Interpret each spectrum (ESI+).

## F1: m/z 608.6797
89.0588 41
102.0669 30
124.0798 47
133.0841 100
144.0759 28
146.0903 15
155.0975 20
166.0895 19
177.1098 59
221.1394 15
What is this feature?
Unknown. RT = 4.4 min

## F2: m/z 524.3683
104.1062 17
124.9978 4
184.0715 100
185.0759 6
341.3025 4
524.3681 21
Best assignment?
[M+H]+ of LPC 18:0, C26H54NO7P (rule-based lipid annotation). RT = 6.6 min.
Annotated peaks: 104.1062 = C5H14NO+; 184.0715 = C5H15NO4P+; 341.3025 = C21H41O3+ (C5H14NO4P lost); 524.3681 = C26H55NO7P+ (precursor)

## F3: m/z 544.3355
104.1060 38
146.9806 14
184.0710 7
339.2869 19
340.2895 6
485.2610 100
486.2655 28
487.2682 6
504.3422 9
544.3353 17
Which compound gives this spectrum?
C26H52NNaO7P+; most likely C26H52NO7P as [M+Na]+. No structure assigned. Confidence 0.99. RT = 6.3 min.
Annotated peaks: 104.1060 = C5H14NO+; 146.9806 = C2H5NaO4P+; 339.2869 = C21H39O3+; 485.2610 = C23H43NaO7P+ (C3H9N lost); 504.3422 = C26H51NO6P+ (HNaO lost)

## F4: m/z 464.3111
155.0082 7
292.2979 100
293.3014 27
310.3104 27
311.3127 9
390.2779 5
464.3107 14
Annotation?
[M+H]+ of LPE O-18:2, C23H46NO6P; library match, given at the level the spectrum supports. Double-bond position and branching are not determined. RT = 6.4 min.
Annotated peaks: 155.0082 = C3H8O5P+; 292.2979 = C20H38N+ (C3H9O6P lost); 464.3107 = C23H47NO6P+ (precursor)

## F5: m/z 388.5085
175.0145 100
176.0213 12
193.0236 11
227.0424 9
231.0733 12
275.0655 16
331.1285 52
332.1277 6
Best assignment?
No annotation. RT = 5.6 min

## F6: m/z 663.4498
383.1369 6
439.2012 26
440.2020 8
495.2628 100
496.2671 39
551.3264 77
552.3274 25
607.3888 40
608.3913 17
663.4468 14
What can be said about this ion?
C42H63O4P, seen as [M+H]+. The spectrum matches Tris(2,4-di-tert-butylphenyl)phosphate, CC(C)(C)c1ccc(OP(=O)(Oc2ccc(C(C)(C)C)cc2C(C)(C)C)Oc2ccc(C(C)(C)C)cc2C(C)(C)C)c(C(C)(C)C)c1 (MSI level 2). RT = 10.4 min.
Annotated peaks: 383.1369 = C22H24O4P+; 439.2012 = C26H32O4P+; 495.2628 = C30H40O4P+ (C12H24 lost); 551.3264 = C34H48O4P+ (C8H16 lost); 607.3888 = C38H56O4P+ (C4H8 lost); 663.4468 = C42H64O4P+ (precursor)

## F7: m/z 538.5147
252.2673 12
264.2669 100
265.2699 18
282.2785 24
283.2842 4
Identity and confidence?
ceramide; Cer 18:1;O2/16:0; C34H67NO3; [M+H]+. RT = 9.5 min.
Annotated peaks: 252.2673 = C17H34N+; 264.2669 = C18H34N+

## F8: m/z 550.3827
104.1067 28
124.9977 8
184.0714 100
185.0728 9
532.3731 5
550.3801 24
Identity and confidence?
Fragments are those of a lysophosphatidylcholine. Mass fits LPC 20:1, C28H56NO7P, as [M+H]+. RT = 6.8 min.
Annotated peaks: 104.1067 = C5H14NO+; 184.0714 = C5H15NO4P+; 532.3731 = C28H55NO6P+ (H2O lost); 550.3801 = C28H57NO7P+ (precursor)

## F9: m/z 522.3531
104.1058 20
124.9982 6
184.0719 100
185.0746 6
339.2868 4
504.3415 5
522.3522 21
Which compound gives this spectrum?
Fragments are those of a lysophosphatidylcholine. Mass fits LPC 18:1, C26H52NO7P, as [M+H]+. RT = 6.3 min.
Annotated peaks: 104.1058 = C5H14NO+; 124.9982 = C2H6O4P+; 184.0719 = C5H15NO4P+; 339.2868 = C21H39O3+ (C5H14NO4P lost); 504.3415 = C26H51NO6P+ (H2O lost); 522.3522 = C26H53NO7P+ (precursor)

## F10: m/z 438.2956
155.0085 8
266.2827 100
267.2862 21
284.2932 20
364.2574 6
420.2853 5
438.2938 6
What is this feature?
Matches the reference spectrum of LPE O-16:1: C21H44NO6P, ion [M+H]+. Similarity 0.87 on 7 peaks. RT = 6.3 min.
Annotated peaks: 155.0085 = C3H8O5P+; 266.2827 = C18H36N+ (C3H9O6P lost); 284.2932 = C18H38NO+ (C3H7O5P lost); 364.2574 = C18H39NO4P+ (C3H6O2 lost); 420.2853 = C21H43NO5P+ (H2O lost); 438.2938 = C21H45NO6P+ (precursor)

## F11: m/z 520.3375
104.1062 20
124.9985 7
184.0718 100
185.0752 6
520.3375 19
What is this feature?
Fragments are those of a lysophosphatidylcholine. Mass fits LPC 18:2, C26H50NO7P, as [M+H]+. RT = 6.0 min.
Annotated peaks: 104.1062 = C5H14NO+; 124.9985 = C2H6O4P+; 184.0718 = C5H15NO4P+; 520.3375 = C26H51NO7P+ (precursor)

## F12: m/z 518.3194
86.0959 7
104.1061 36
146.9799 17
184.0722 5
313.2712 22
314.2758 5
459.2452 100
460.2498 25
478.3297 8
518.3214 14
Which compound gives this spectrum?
[M+Na]+ of C24H50NO7P. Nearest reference: LPC 16:0; the fit is partial. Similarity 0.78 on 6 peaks. RT = 6.2 min.
Annotated peaks: 86.0959 = C5H12N+; 104.1061 = C5H14NO+; 146.9799 = C2H5NaO4P+; 313.2712 = C19H37O3+; 459.2452 = C21H41NaO7P+ (C3H9N lost); 518.3214 = C24H50NNaO7P+ (precursor)

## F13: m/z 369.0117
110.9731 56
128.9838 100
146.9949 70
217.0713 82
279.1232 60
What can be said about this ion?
Unassigned. RT = 7.6 min

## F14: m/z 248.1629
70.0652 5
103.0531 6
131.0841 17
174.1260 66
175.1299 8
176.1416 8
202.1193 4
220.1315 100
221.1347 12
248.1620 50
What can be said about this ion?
Meperidine, C15H21NO2, [M+H]+, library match (level 2). SMILES CCOC(=O)C1(c2ccccc2)CCN(C)CC1. RT = 3.4 min.
Annotated peaks: 70.0652 = C4H8N+ (C11H14O2 lost); 103.0531 = C8H7+ (C7H15NO2 lost); 131.0841 = C10H11+ (C5H11NO2 lost); 174.1260 = C12H16N+ (piece *C1(c2ccccc2)CCN(C)CC1); 176.1416 = C12H18N+ (piece *C1(c2ccccc2)CCN(C)CC1); 220.1315 = C13H18NO2+ (C2H4 lost); 248.1620 = C15H22NO2+ (precursor)

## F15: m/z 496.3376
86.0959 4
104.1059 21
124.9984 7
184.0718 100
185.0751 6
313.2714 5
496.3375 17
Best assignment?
LPC 16:0, C24H50NO7P, [M+H]+; lysophosphatidylcholine by its class-specific fragments. RT = 6.2 min.
Annotated peaks: 86.0959 = C5H12N+; 104.1059 = C5H14NO+; 124.9984 = C2H6O4P+; 184.0718 = C5H15NO4P+; 313.2714 = C19H37O3+ (C5H14NO4P lost); 496.3375 = C24H51NO7P+ (precursor)

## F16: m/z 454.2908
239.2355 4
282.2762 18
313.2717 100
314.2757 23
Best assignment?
Level 3: LPE 16:0 | C21H44NO7P | [M+H]+. RT = 6.2 min.
Annotated peaks: 239.2355 = C16H31O+; 282.2762 = C18H36NO+ (C3H9O6P lost); 313.2717 = C19H37O3+ (C2H8NO4P lost)

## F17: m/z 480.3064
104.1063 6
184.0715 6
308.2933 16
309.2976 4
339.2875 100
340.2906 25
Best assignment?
The ion is C23H47NO7P+. Likely class: Glycerophospholipids. Confidence 1.00. RT = 6.3 min.
Annotated peaks: 104.1063 = C5H14NO+; 184.0715 = C5H15NO4P+; 308.2933 = C20H38NO+ (C3H9O6P lost); 339.2875 = C21H39O3+ (C2H8NO4P lost)

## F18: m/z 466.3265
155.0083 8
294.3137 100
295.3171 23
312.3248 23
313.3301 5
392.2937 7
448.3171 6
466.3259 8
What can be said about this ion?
C23H49NO6P+; most likely C23H48NO6P as [M+H]+. No structure assigned. Likely class: Glycerophospholipids. Confidence 0.98. RT = 6.8 min.
Chance of each structure for C23H48NO6P [M+H]+: CCCCCCCCC=CCCCCCCCCNCCOP(=O)(O)OCC(O)CO (in silico): 0.09; not listed: 0.91
Annotated peaks: 155.0083 = C3H8O5P+; 294.3137 = C20H40N+ (C3H9O6P lost); 312.3248 = C20H42NO+ (C3H7O5P lost); 448.3171 = C23H47NO5P+ (H2O lost); 466.3259 = C23H49NO6P+ (precursor)

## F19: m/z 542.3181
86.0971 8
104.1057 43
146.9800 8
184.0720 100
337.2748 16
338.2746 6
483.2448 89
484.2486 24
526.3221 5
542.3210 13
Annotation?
The ion is C26H50NNaO7P+. Confidence 0.97. RT = 6.1 min.
Annotated peaks: 104.1057 = C5H14NO+; 146.9800 = C2H5NaO4P+; 337.2748 = C24H35N+•; 483.2448 = C23H41NaO7P+ (C3H9N lost); 542.3210 = C26H50NNaO7P+ (precursor)

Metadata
Organism: Homo sapiens
MS platform: impact
This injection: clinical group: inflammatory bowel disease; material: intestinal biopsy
Tags: IBD, Biopsy, GNPS, metabolomics
Accession: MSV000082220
